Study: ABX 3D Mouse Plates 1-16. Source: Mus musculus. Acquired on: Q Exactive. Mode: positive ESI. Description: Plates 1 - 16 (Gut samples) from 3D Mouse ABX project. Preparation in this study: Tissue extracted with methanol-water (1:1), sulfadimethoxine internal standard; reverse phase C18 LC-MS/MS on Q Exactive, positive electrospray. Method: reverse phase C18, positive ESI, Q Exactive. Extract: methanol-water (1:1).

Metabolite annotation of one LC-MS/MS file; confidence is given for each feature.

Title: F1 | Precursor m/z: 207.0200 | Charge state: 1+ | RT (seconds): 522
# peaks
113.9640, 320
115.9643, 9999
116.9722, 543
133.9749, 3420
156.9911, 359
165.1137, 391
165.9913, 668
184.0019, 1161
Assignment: No confident match or formula.

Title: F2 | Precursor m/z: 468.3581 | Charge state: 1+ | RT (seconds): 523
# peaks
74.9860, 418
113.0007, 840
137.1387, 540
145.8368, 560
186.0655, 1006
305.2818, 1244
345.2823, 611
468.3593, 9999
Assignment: Unassigned.

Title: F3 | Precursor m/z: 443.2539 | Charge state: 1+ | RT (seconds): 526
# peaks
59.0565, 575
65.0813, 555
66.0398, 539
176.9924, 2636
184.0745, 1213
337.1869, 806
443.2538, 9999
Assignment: No annotation.

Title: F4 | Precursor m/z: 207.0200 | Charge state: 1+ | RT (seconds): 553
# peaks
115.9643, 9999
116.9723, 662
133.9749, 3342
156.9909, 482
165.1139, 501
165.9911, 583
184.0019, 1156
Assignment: No confident match or formula.

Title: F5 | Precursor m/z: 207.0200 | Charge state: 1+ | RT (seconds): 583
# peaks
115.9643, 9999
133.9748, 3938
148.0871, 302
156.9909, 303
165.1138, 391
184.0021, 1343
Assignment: Unknown.

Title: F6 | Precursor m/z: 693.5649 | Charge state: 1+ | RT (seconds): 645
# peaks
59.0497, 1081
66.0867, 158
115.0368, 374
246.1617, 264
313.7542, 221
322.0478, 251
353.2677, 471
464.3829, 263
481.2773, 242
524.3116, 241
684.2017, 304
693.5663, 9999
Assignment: No confident match or formula.
